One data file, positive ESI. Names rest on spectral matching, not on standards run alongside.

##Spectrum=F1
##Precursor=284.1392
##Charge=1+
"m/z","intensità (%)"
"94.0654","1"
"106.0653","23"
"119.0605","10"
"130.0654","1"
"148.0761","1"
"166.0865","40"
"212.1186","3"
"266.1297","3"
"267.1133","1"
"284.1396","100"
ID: C16H18N3O2+; most likely C16H17N3O2 as [M+H]+. No structure assigned. Retention time: 11.7 min.
Peaks:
- 106.0653 = C7H8N+
- 119.0605 = C7H7N2+
- 166.0865 = C9H12NO2+
- 212.1186 = C13H14N3+ (loss of C3H4O2)
- 266.1297 = C16H16N3O+ (loss of H2O)
- 284.1396 = precursor
Chance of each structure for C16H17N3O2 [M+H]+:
- 0.14 NC(=Nc1ccccc1)N(CCC(=O)O)c1ccccc1 (in silico)
- 0.86 other

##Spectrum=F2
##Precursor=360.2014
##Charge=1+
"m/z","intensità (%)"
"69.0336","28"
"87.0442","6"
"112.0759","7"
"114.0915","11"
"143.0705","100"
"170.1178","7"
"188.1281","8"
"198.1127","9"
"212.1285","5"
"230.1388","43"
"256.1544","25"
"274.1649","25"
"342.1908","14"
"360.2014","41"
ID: C17H30NO7+; most likely C17H29NO7 as [M+H]+. No structure assigned. Retention time: 12.0 min.
Peaks:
- 69.0336 = C4H5O+
- 87.0442 = C4H7O2+
- 112.0759 = C6H10NO+
- 114.0915 = C6H12NO+
- 143.0705 = C7H11O3+
- 170.1178 = C9H16NO2+
- 188.1281 = C9H18NO3+
- 198.1127 = C10H16NO3+
- 212.1285 = C11H18NO3+
- 230.1388 = C11H20NO4+
- 256.1544 = C13H22NO4+
- 274.1649 = C13H24NO5+ (loss of C4H6O2)
- 342.1908 = C17H28NO6+ (loss of H2O)
- 360.2014 = precursor
Chance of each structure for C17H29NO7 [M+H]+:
- 0.14 C=C(C)C(=O)OCC(O)CN(CC(C)O)CC(O)COC(=O)C(=C)C (in silico)
- 0.86 other

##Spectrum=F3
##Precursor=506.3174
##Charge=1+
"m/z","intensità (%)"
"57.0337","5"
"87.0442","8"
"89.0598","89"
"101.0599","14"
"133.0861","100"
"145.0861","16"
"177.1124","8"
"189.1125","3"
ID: C21H48NO12+; most likely C21H44O12 as [M+NH4]+. No structure assigned. Retention time: 12.0 min.
Peaks:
- 57.0337 = C3H5O+
- 87.0442 = C4H7O2+
- 89.0598 = C4H9O2+
- 101.0599 = C5H9O2+
- 133.0861 = C6H13O3+
- 145.0861 = C7H13O3+
- 177.1124 = C8H17O4+
Chance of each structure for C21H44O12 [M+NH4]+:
- 0.06 OCCOCCOCCOCCOCCOCC(O)COCCOCCOCCOCCO (in silico)
- 0.06 OCCOCCOCCOCCOCCOCCOCC(O)COCCOCCOCCO (in silico)
- 0.88 other

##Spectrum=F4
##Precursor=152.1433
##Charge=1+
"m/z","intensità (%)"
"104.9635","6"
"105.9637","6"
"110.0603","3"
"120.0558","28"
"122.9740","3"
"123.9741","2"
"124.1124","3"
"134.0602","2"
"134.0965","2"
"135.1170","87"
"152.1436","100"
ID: Composition C10H18N+; not identified further. Class: Organonitrogen compounds. Retention time: 12.1 min.
Peaks:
- 135.1170 = C10H15+ (loss of NH3)
- 152.1436 = precursor

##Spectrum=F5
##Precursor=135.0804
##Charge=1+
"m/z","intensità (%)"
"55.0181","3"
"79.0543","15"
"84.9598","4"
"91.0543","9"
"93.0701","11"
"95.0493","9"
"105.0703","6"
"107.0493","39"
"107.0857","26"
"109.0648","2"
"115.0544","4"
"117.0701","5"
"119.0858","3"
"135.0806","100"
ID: Composition C9H11O+; not identified further. Retention time: 12.3 min.
Peaks:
- 55.0181 = C3H3O+ (loss of C6H8)
- 79.0543 = C6H7+ (loss of C3H4O)
- 91.0543 = C7H7+ (loss of C2H4O)
- 93.0701 = C7H9+ (loss of C2H2O)
- 95.0493 = C6H7O+ (loss of C3H4)
- 105.0703 = C8H9+ (loss of CH2O)
- 107.0493 = C7H7O+ (loss of C2H4)
- 107.0857 = C8H11+ (loss of CO)
- 109.0648 = C7H9O+ (loss of C2H2)
- 117.0701 = C9H9+ (loss of H2O)
- 135.0806 = precursor

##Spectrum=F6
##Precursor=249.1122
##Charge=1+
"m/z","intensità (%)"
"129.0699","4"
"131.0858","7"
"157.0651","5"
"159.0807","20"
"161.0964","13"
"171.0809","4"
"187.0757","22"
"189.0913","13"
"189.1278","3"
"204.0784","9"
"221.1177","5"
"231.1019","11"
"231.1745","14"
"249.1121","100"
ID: Composition C14H17O4+; not identified further. Retention time: 12.4 min.
Peaks:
- 129.0699 = C10H9+
- 131.0858 = C10H11+
- 157.0651 = C11H9O+ (loss of C3H8O3)
- 159.0807 = C11H11O+ (loss of C3H6O3)
- 161.0964 = C11H13O+ (loss of C3H4O3)
- 171.0809 = C12H11O+ (loss of C2H6O3)
- 187.0757 = C12H11O2+ (loss of C2H6O2)
- 189.0913 = C12H13O2+ (loss of C2H4O2)
- 204.0784 = C12H12O3+•
- 221.1177 = C13H17O3+ (loss of CO)
- 231.1019 = C14H15O3+ (loss of H2O)
- 249.1121 = precursor

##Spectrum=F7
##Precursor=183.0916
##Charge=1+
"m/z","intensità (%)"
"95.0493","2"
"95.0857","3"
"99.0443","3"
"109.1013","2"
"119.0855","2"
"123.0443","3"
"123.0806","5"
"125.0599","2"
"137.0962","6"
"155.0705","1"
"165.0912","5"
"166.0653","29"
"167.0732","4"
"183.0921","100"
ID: C12H11N2+; most likely C12H10N2 as [M+H]+. No structure assigned. Retention time: 12.5 min.
Peaks:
- 166.0653 = C12H8N+ (loss of NH3)
- 167.0732 = C12H9N+•
- 183.0921 = precursor

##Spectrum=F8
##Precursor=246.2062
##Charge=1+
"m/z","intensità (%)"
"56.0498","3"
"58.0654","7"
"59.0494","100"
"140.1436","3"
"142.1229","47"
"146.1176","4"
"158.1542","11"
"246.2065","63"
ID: Composition C13H28NO3+; not identified further. Retention time: 12.7 min.
Peaks:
- 58.0654 = C3H8N+
- 59.0494 = C3H7O+
- 142.1229 = C8H16NO+
- 146.1176 = C7H16NO2+
- 158.1542 = C9H20NO+ (loss of C4H8O2)
- 246.2065 = precursor

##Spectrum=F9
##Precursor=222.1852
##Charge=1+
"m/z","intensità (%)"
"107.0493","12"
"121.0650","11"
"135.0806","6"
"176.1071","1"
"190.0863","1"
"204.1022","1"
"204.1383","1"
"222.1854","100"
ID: Composition C14H24NO+; not identified further. Class: Benzene and substituted derivatives. Retention time: 12.8 min.
Peaks:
- 107.0493 = C7H7O+
- 121.0650 = C8H9O+
- 135.0806 = C9H11O+ (loss of C5H13N)
- 222.1854 = precursor

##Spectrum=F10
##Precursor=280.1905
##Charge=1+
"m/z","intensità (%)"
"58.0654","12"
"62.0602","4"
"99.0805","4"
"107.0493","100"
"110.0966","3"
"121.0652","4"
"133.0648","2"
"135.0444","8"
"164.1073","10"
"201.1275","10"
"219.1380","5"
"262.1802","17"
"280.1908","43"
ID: C16H26NO3+; most likely C16H25NO3 as [M+H]+. No structure assigned. Retention time: 12.9 min.
Peaks:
- 58.0654 = C3H8N+
- 62.0602 = C2H8NO+
- 107.0493 = C7H7O+
- 135.0444 = C8H7O2+
- 164.1073 = C10H14NO+
- 201.1275 = C14H17O+ (loss of C2H9NO2)
- 219.1380 = C14H19O2+ (loss of C2H7NO)
- 262.1802 = C16H24NO2+ (loss of H2O)
- 280.1908 = precursor
Chance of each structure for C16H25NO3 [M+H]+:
- 0.39 C[N+](C)([O-])CC(c1ccc(O)cc1)C1(O)CCCCC1
- 0.05 Tramadol N-Oxide, COc1cccc(C2(O)CCCCC2C[N+](C)(C)[O-])c1
- 0.56 other

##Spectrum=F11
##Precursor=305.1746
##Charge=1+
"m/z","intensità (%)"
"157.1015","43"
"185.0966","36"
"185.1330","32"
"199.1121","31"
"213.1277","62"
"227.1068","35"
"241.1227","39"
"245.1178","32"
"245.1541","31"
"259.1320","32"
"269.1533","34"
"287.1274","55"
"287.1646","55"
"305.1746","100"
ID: Composition C18H25O4+; not identified further. Retention time: 13.0 min.
Peaks:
- 157.1015 = C12H13+
- 185.0966 = C13H13O+
- 185.1330 = C14H17+
- 199.1121 = C14H15O+
- 213.1277 = C15H17O+ (loss of C3H8O3)
- 227.1068 = C15H15O2+ (loss of C3H10O2)
- 241.1227 = C16H17O2+ (loss of C2H8O2)
- 245.1178 = C15H17O3+ (loss of C3H8O)
- 245.1541 = C16H21O2+ (loss of C2H4O2)
- 269.1533 = C18H21O2+ (loss of 2 H2O)
- 287.1646 = C18H23O3+ (loss of H2O)
- 305.1746 = precursor

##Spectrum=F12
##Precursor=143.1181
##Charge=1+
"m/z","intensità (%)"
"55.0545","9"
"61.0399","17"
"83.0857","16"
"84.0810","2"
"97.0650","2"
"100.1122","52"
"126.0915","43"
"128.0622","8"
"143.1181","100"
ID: C7H15N2O+; most likely C7H14N2O as [M+H]+. No structure assigned. Retention time: 13.0 min.
Peaks:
- 55.0545 = C4H7+ (loss of C3H8N2O)
- 83.0857 = C6H11+ (loss of CH4N2O)
- 84.0810 = C5H10N+ (loss of C2H5NO)
- 100.1122 = C6H14N+ (loss of HNCO)
- 126.0915 = C7H12NO+ (loss of NH3)
- 143.1181 = precursor

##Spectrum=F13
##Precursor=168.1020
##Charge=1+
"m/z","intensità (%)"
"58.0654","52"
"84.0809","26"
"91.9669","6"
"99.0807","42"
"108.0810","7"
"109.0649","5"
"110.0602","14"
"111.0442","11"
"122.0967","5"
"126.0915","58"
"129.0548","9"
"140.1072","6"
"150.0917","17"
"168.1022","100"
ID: Composition C9H14NO2+; not identified further. Retention time: 13.0 min.
Peaks:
- 58.0654 = C3H8N+
- 84.0809 = C5H10N+ (loss of C4H4O2)
- 99.0807 = C6H11O+ (loss of C3H3NO)
- 108.0810 = C7H10N+ (loss of C2H4O2)
- 109.0649 = C7H9O+ (loss of C2H5NO)
- 110.0602 = C6H8NO+ (loss of C3H6O)
- 111.0442 = C6H7O2+ (loss of C3H7N)
- 122.0967 = C8H12N+ (loss of CH2O2)
- 126.0915 = C7H12NO+ (loss of C2H2O)
- 140.1072 = C8H14NO+ (loss of CO)
- 150.0917 = C9H12NO+ (loss of H2O)
- 168.1022 = precursor

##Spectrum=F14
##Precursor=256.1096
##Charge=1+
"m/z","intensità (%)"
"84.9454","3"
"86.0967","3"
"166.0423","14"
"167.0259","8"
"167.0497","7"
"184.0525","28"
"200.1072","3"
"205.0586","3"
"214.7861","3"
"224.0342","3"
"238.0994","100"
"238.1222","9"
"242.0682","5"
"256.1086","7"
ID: Level 3: C13H18ClNO2 | [M+H]+ | Radafaxine or isomer | CC1NC(C)(C)COC1(O)c1cccc(Cl)c1 The spectrum does not separate it from hydroxybupropion (CC(NC(C)(C)CO)C(=O)c1cccc(Cl)c1). Class: Organoheterocyclic compounds / Oxazinanes. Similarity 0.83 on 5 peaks. Retention time: 13.2 min.
Peaks:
- 166.0423 = C9H9ClN+ (loss of C4H10O2)
- 167.0259 = C9H8ClO+ (loss of C4H11NO)
- 184.0525 = C9H11ClNO+ (loss of C4H8O)
- 238.0994 = C13H17ClNO+ (loss of H2O)
- 256.1086 = precursor

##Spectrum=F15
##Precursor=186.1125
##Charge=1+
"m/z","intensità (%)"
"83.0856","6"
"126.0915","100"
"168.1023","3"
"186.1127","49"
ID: Composition C9H16NO3+; not identified further. Retention time: 13.2 min.
Peaks:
- 83.0856 = C6H11+
- 126.0915 = C7H12NO+ (loss of C2H4O2)
- 186.1127 = precursor

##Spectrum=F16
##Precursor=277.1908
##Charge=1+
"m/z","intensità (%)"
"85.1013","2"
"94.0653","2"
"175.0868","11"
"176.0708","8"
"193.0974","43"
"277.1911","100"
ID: C16H25N2O2+; most likely C16H24N2O2 as [M+H]+. No structure assigned. Retention time: 13.3 min.
Peaks:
- 85.1013 = C6H13+
- 94.0653 = C6H8N+
- 175.0868 = C10H11N2O+
- 176.0708 = C10H10NO2+
- 193.0974 = C10H13N2O2+ (loss of C6H12)
- 277.1911 = precursor

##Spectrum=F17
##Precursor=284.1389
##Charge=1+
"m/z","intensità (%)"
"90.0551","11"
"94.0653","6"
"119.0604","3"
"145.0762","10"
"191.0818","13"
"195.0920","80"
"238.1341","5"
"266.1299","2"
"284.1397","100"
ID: C16H18N3O2+; most likely C16H17N3O2 as [M+H]+. No structure assigned. Class: Carboxylic acids and derivatives. Retention time: 13.3 min.
Peaks:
- 90.0551 = C3H8NO2+
- 94.0653 = C6H8N+
- 145.0762 = C9H9N2+
- 191.0818 = C10H11N2O2+ (loss of C6H7N)
- 195.0920 = C13H11N2+ (loss of C3H7NO2)
- 238.1341 = C15H16N3+ (loss of CH2O2)
- 284.1397 = precursor
Chance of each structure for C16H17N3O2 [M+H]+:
- 0.20 CC(N=C(Nc1ccccc1)Nc1ccccc1)C(=O)O (in silico)
- 0.80 other

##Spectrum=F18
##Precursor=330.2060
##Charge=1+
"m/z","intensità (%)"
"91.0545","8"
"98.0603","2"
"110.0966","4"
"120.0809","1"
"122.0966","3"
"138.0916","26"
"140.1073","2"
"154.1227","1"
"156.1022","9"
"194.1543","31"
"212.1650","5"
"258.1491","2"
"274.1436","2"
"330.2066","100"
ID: C20H28NO3+; most likely C20H28NO3 as [M]+. No structure assigned. Retention time: 13.4 min.
Peaks:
- 91.0545 = C7H7+
- 98.0603 = C5H8NO+
- 110.0966 = C7H12N+
- 120.0809 = C8H10N+
- 122.0966 = C8H12N+
- 138.0916 = C8H12NO+
- 140.1073 = C8H14NO+
- 154.1227 = C9H16NO+
- 156.1022 = C8H14NO2+
- 194.1543 = C12H20NO+
- 212.1650 = C12H22NO2+
- 258.1491 = C16H20NO2+ (loss of C4H8O)
- 274.1436 = C16H20NO3+ (loss of C4H8)
- 330.2066 = precursor
Chance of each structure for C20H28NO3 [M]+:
- 0.10 CCCC[N+]1(C)C2CC(OC(=O)Cc3ccccc3)CC1C1OC12
- 0.06 CC(C)C[N+]1(C)C2CC(OC(=O)Cc3ccccc3)CC1C1OC12 (in silico)
- 0.84 other

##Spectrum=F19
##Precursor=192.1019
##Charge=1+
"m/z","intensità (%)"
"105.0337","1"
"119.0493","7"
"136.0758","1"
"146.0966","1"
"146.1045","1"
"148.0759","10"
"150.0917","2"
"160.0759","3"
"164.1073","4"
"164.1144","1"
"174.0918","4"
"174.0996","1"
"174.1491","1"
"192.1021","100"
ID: Composition C11H14NO2+; not identified further. Retention time: 13.5 min.
Peaks:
- 105.0337 = C7H5O+ (loss of C4H9NO)
- 119.0493 = C8H7O+ (loss of C3H7NO)
- 136.0758 = C8H10NO+ (loss of C3H4O)
- 146.0966 = C10H12N+ (loss of CH2O2)
- 148.0759 = C9H10NO+ (loss of C2H4O)
- 150.0917 = C9H12NO+ (loss of C2H2O)
- 160.0759 = C10H10NO+ (loss of CH4O)
- 164.1073 = C10H14NO+ (loss of CO)
- 174.0918 = C11H12NO+ (loss of H2O)
- 192.1021 = precursor

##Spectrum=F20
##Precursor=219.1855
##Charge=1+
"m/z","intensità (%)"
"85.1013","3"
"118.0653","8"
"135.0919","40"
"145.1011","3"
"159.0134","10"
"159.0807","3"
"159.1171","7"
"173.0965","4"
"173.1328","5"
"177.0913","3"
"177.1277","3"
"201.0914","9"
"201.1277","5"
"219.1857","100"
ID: C14H23N2+; most likely C14H22N2 as [M+H]+. No structure assigned. Retention time: 13.5 min.
Peaks:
- 85.1013 = C6H13+
- 118.0653 = C8H8N+
- 135.0919 = C8H11N2+ (loss of C6H12)
- 145.1011 = C11H13+ (loss of C3H10N2)
- 159.1171 = C12H15+ (loss of C2H8N2)
- 173.1328 = C13H17+ (loss of CH6N2)
- 219.1857 = precursor

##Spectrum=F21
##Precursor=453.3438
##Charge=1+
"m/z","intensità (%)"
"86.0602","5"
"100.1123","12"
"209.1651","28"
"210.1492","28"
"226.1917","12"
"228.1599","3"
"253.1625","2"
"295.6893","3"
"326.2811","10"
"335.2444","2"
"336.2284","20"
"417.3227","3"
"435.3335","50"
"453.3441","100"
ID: Composition C24H45N4O4+; not identified further. Class: Lactams. Retention time: 13.5 min.
Peaks:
- 86.0602 = C4H8NO+
- 100.1123 = C6H14N+
- 209.1651 = C12H21N2O+
- 210.1492 = C12H20NO2+
- 226.1917 = C12H24N3O+
- 228.1599 = C12H22NO3+
- 326.2811 = C18H36N3O2+
- 336.2284 = C18H30N3O3+
- 417.3227 = C24H41N4O2+ (loss of 2 H2O)
- 435.3335 = C24H43N4O3+ (loss of H2O)
- 453.3441 = precursor

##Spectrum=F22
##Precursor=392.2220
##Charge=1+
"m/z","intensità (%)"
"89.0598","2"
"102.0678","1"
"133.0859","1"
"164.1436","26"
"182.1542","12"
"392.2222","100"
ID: Composition C25H30NO3+; not identified further. Class: Benzene and substituted derivatives. Retention time: 13.7 min.
Peaks:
- 164.1436 = C11H18N+
- 182.1542 = C11H20NO+
- 392.2222 = precursor

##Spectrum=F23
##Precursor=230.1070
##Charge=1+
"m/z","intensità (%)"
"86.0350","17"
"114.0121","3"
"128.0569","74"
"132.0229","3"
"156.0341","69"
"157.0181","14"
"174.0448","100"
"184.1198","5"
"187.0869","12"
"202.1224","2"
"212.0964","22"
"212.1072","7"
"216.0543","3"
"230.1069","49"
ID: C8H16N5OS+; most likely C8H15N5OS as [M+H]+. No structure assigned. Class: Triazines. Retention time: 13.9 min.
Peaks:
- 157.0181 = C4H5N4OS+ (loss of C4H11N)
- 184.1198 = C7H14N5O+ (loss of CH2S)
- 212.0964 = C8H14N5S+ (loss of H2O)
- 230.1069 = precursor
Chance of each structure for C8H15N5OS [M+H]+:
- 0.20 CS(=O)c1nc(N)nc(NC(C)(C)C)n1 (in silico)
- 0.80 other

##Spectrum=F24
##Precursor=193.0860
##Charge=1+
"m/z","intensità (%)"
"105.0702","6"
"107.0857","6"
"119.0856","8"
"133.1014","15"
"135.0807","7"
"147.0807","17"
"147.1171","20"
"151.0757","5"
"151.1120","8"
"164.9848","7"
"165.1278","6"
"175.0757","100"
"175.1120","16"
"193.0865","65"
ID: Composition C11H13O3+; not identified further. Retention time: 13.9 min.
Peaks:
- 105.0702 = C8H9+ (loss of C3H4O3)
- 107.0857 = C8H11+ (loss of C3H2O3)
- 119.0856 = C9H11+ (loss of C2H2O3)
- 135.0807 = C9H11O+ (loss of C2H2O2)
- 147.0807 = C10H11O+ (loss of CH2O2)
- 151.0757 = C9H11O2+ (loss of C2H2O)
- 175.0757 = C11H11O2+ (loss of H2O)
- 193.0865 = precursor

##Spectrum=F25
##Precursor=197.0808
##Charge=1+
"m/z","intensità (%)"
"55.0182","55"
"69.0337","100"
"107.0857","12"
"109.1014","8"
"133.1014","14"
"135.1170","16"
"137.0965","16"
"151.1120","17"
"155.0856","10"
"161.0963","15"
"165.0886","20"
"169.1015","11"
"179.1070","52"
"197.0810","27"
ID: Composition C10H13O4+; not identified further. Retention time: 14.3 min.
Peaks:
- 55.0182 = C3H3O+
- 69.0337 = C4H5O+
- 107.0857 = C8H11+ (loss of C2H2O4)
- 109.1014 = C8H13+ (loss of C2O4)
- 197.0810 = precursor
Chance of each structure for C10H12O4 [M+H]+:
- 0.23 Cantharidin, CC12C(=O)OC(=O)C1(C)C1CCC2O1
- 0.05 2-[(E)-but-2-enoyl]oxyethenyl (E)-but-2-enoate, CC=CC(=O)OC=COC(=O)C=CC
- 0.72 other

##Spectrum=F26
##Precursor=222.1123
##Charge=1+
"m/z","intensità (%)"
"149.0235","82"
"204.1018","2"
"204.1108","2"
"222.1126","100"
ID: Composition C12H16NO3+; not identified further. Retention time: 14.4 min.
Peaks:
- 149.0235 = C8H5O3+ (loss of C4H11N)
- 222.1126 = precursor

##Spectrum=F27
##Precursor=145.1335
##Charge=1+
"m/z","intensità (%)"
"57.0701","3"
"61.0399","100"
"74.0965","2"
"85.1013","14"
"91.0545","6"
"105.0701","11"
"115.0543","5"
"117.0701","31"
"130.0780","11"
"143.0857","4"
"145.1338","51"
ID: C7H17N2O+; most likely C7H16N2O as [M+H]+. No structure assigned. Retention time: 14.4 min.
Peaks:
- 85.1013 = C6H13+ (loss of CH4N2O)
- 145.1338 = precursor
Chance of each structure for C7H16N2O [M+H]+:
- 0.10 N-hexyl-N-methylnitrous amide, CCCCCCN(C)N=O
- 0.90 other

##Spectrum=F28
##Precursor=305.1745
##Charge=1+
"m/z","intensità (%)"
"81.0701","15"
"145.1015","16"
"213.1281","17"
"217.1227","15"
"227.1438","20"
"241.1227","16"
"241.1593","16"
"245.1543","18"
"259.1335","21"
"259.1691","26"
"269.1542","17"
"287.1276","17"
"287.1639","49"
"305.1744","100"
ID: Composition C18H25O4+; not identified further. Retention time: 14.6 min.
Peaks:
- 81.0701 = C6H9+
- 145.1015 = C11H13+
- 213.1281 = C15H17O+ (loss of C3H8O3)
- 217.1227 = C14H17O2+ (loss of C4H8O2)
- 227.1438 = C16H19O+ (loss of C2H6O3)
- 241.1227 = C16H17O2+ (loss of C2H8O2)
- 241.1593 = C17H21O+ (loss of CH2O2 + H2O)
- 245.1543 = C16H21O2+ (loss of C2H4O2)
- 259.1335 = C16H19O3+ (loss of C2H6O)
- 259.1691 = C17H23O2+ (loss of CH2O2)
- 269.1542 = C18H21O2+ (loss of 2 H2O)
- 287.1639 = C18H23O3+ (loss of H2O)
- 305.1744 = precursor

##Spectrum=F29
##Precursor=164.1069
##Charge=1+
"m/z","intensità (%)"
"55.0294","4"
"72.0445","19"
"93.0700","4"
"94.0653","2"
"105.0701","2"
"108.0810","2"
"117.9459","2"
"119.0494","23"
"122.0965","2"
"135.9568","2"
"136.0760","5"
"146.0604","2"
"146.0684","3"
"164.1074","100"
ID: C10H14NO+; most likely C10H13NO as [M+H]+. No structure assigned. Retention time: 14.6 min.
Peaks:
- 72.0445 = C3H6NO+ (loss of C7H8)
- 93.0700 = C7H9+ (loss of C3H5NO)
- 94.0653 = C6H8N+ (loss of C4H6O)
- 105.0701 = C8H9+ (loss of C2H5NO)
- 108.0810 = C7H10N+ (loss of C3H4O)
- 119.0494 = C8H7O+ (loss of C2H7N)
- 122.0965 = C8H12N+ (loss of C2H2O)
- 136.0760 = C8H10NO+ (loss of C2H4)
- 164.1074 = precursor

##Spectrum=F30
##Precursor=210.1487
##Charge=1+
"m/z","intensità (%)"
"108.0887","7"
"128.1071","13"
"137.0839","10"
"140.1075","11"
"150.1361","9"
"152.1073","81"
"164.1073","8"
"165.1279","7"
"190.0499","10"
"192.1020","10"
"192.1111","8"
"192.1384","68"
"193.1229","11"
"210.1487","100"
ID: Composition C12H20NO2+; not identified further. Retention time: 14.9 min.
Peaks:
- 128.1071 = C7H14NO+ (loss of C5H6O)
- 137.0839 = C8H11NO+•
- 140.1075 = C8H14NO+ (loss of C4H6O)
- 152.1073 = C9H14NO+ (loss of C3H6O)
- 164.1073 = C10H14NO+ (loss of C2H6O)
- 165.1279 = C11H17O+ (loss of CH3NO)
- 192.1384 = C12H18NO+ (loss of H2O)
- 193.1229 = C12H17O2+ (loss of NH3)
- 210.1487 = precursor

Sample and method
Mass spectrometer: Q Exactive HF
Preparation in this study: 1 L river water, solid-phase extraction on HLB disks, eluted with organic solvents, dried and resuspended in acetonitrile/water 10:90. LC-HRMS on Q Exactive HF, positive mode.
Sample metadata: extract: solid-phase extraction (HLB disk), acetonitrile/water 10:90; setting: river, Luxembourg monitoring; method: LC-HRMS Q Exactive HF, positive mode; material: river surface water
Title: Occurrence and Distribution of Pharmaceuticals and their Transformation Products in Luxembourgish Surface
